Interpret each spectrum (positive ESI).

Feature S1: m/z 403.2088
+++, 50-100%: 403.209 [precursor]
++, 15-50%: 263.162 [C14H24NaO3+]
+, 0-15%: 155.068 [C6H12NaO3+] / 156.072 / 163.037 [C7H8NaO3+] / 245.151 [C14H22NaO2+] / 246.155 / 256.061 / 264.165 / 343.021 / 385.199 [C21H30NaO5+ (H2O lost)] / 386.202
Likely formula C21H32O6 ([M+Na]+, ion C21H32NaO6+). Estimated probability 0.92. Eluted at 198 s.

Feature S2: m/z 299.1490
+++, 50-100%: 69.034 [C4H5O+] / 135.080 [C9H11O+]
++, 15-50%: 83.049 [C5H7O+] / 85.028 [C4H5O2+] / 107.086 [C8H11+] / 111.044 [C6H7O2+] / 129.055 [C6H9O3+] / 147.065 [C6H11O4+] / 165.076 [C6H13O5+]
+, 0-15%: 57.034 [C3H5O+] / 61.029 [C2H5O2+] / 87.044 [C4H7O2+] / 99.044 [C5H7O2+] / 103.039 [C4H7O3+]
Likely formula C15H22O6 ([M+H]+, ion C15H23O6+). Estimated probability 0.98. Eluted at 199 s.
Structure candidates for C15H22O6 [M+H]+, most likely first: Cc1ccc(C2OCC(O)C(C(O)C(O)CO)O2)cc1C (14%); Cc1ccc(C2OC(CO)C(O)C(C(O)CO)O2)cc1C (11%); Cc1ccc(C2OCC(O)C(C(O)C(O)CO)O2)c(C)c1 (5%); other (70%)

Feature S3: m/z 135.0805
+++, 50-100%: 107.086 [C8H11+ (CO lost)]
++, 15-50%: 79.054 [C6H7+ (C3H4O lost)] / 107.049 [C7H7O+ (C2H4 lost)] / 135.080 [precursor]
+, 0-15%: 91.054 [C7H7+ (C2H4O lost)] / 93.070 [C7H9+ (C2H2O lost)] / 95.049 / 105.070 [C8H9+ (CH2O lost)] / 106.065 / 108.089 / 109.065 [C7H9O+ (C2H2 lost)] / 118.065 / 123.044 / 125.060
The ion is C9H11O+. Estimated probability 1.00. Eluted at 200 s.

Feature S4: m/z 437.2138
+++, 50-100%: 437.214 [precursor]
++, 15-50%: 419.204 [C21H32NaO7+ (H2O lost)]
+, 0-15%: 263.162 / 282.176 / 305.171 / 321.168 / 335.185 / 340.161 / 401.195 / 405.186 / 418.193 / 420.208
Likely formula C21H34O8 ([M+Na]+, ion C21H34NaO8+). Estimated probability 0.99. Eluted at 200 s.

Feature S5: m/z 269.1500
+++, 50-100%: 269.150 [precursor]
++, 15-50%: 223.144 [C12H19N2O2+ (CH2O2 lost)] / 224.128 [C12H18NO3+ (CH3NO lost)]
+, 0-15%: 138.128 [C9H16N+] / 154.048 / 156.066 [C7H10NO3+] / 178.123 [C11H16NO+ (C2H5NO3 lost)] / 180.102 [C10H14NO2+ (C3H7NO2 lost)] / 198.113 [C10H16NO3+ (C3H5NO lost)] / 209.117 [C12H17O3+ (CH4N2O lost)] / 212.079 [C9H12N2O4+•] / 241.155 [C12H21N2O3+ (CO lost)] / 246.072 / 252.123 [C13H18NO4+ (NH3 lost)]
Ion formula probably C13H21N2O4+. Estimated probability 0.77. Eluted at 201 s.

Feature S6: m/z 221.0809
+++, 50-100%: 111.044 [C6H7O2+] / 221.081 [precursor]
++, 15-50%: 69.034 [C4H5O+]
+, 0-15%: 68.997 / 83.049 [C5H7O+] / 112.047 / 137.023 [C7H5O3+ (C5H8O lost)] / 165.055 [C9H9O3+ (C3H4O lost)] / 175.075 [C11H11O2+ (CH2O2 lost)] / 177.055 [C10H9O3+ (C2H4O lost)] / 179.070 / 191.070 [C11H11O3+ (CH2O lost)] / 193.086 [C11H13O3+ (CO lost)] / 203.070
The ion is C12H13O4+. Estimated probability 0.99. Eluted at 203 s.

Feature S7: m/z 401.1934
+++, 50-100%: 401.193 [precursor]
++, 15-50%: 261.146 [C14H22NaO3+]
+, 0-15%: 137.057 [C6H10NaO2+] / 163.037 / 243.136 [C14H20NaO2+] / 262.150 / 383.184 [C21H28NaO5+ (H2O lost)]
Likely formula C21H30O6 ([M+Na]+, ion C21H30NaO6+). Estimated probability 0.99. Eluted at 205 s.

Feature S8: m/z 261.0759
+++, 50-100%: 217.086 [C13H13O3+ (CO2 lost)] / 261.076 [precursor]
++, 15-50%: 215.070 [C13H11O3+ (CH2O2 lost)] / 233.081 [C13H13O4+ (CO lost)] / 243.065 [C14H11O4+ (H2O lost)]
+, 0-15%: 158.118 / 172.133 / 187.075 [C12H11O2+ (C2H2O3 lost)] / 189.091 [C12H13O2+ (C2O3 lost)] / 199.075 [C13H11O2+ (CH2O3 lost)] / 205.086 [C12H13O3+ (C2O2 lost)] / 218.090 / 218.139 / 229.050 [C13H9O4+ (CH4O lost)]
The ion is C14H13O5+. Estimated probability 1.00. Eluted at 205 s.

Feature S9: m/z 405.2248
+++, 50-100%: 405.224 [precursor]
+, 0-15%: 155.068 [C6H12NaO3+] / 247.167 [C14H24NaO2+] / 251.162 [C13H24NaO3+] / 258.065 / 263.162 [C14H24NaO3+] / 264.165 / 265.178 [C14H26NaO3+] / 348.090 / 349.097 / 362.106 / 363.112 / 386.202 / 387.215 [C21H32NaO5+ (H2O lost)]
Likely formula C21H34O6 ([M+Na]+, ion C21H34NaO6+). Estimated probability 0.98. Eluted at 205 s.

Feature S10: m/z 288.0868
+++, 50-100%: 243.065 [C14H11O4+ (CH3NO lost)]
++, 15-50%: 113.060 [C6H9O2+] / 242.080 / 257.067 / 260.092 [C14H14NO4+ (CO lost)] / 270.076 [C15H12NO4+ (H2O lost)] / 288.088 [precursor]
+, 0-15%: 130.065 / 187.075 [C12H11O2+] / 215.070 [C13H11O3+ (C2H3NO2 lost)] / 217.086 / 231.077 / 232.097 [C13H14NO3+ (C2O2 lost)] / 244.069
Likely formula C15H13NO5 ([M+H]+, ion C15H14NO5+). Estimated probability 0.85. Eluted at 207 s.

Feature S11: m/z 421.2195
+++, 50-100%: 421.220 [precursor]
++, 15-50%: 403.209 [C21H32NaO6+ (H2O lost)]
+, 0-15%: 188.071 / 233.093 / 247.167 [C14H24NaO2+] / 261.183 [C15H26NaO2+] / 275.103 / 300.078 / 331.188 [C18H28NaO4+ (C3H6O3 lost)] / 374.170 / 375.215 [C20H32NaO5+ (CH2O2 lost)] / 379.054 / 385.199 / 404.213
Likely formula C21H34O7 ([M+Na]+, ion C21H34NaO7+). Estimated probability 0.97. Eluted at 207 s.

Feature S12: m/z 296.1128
+++, 50-100%: 217.086 [C13H13O3+ (CH5NO3 lost)] / 261.076 [C14H13O5+ (H2O + NH3 lost)]
++, 15-50%: 243.065 [C14H11O4+ (2 H2O + NH3 lost)] / 250.107 [C13H16NO4+ (CH2O2 lost)]
+, 0-15%: 86.096 / 193.013 [C9H5O5+] / 211.024 [C9H7O6+ (C5H11N lost)] / 215.070 [C13H11O3+ (CH7NO3 lost)] / 218.089 / 233.081 [C13H13O4+ (CH5NO2 lost)] / 235.096 [C13H15O4+ (CH3NO2 lost)] / 262.079 / 278.103 [C14H16NO5+ (H2O lost)] / 291.054
The ion is C14H18NO6+. Estimated probability 1.00. Eluted at 207 s.

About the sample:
Species: Alternaria
MS platform: Q Exactive
Material: fungal culture extract
Time: 3 weeks
Method: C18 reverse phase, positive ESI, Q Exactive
Extract: ethyl acetate
Title: Chemical and Genetic Fungal Diversity
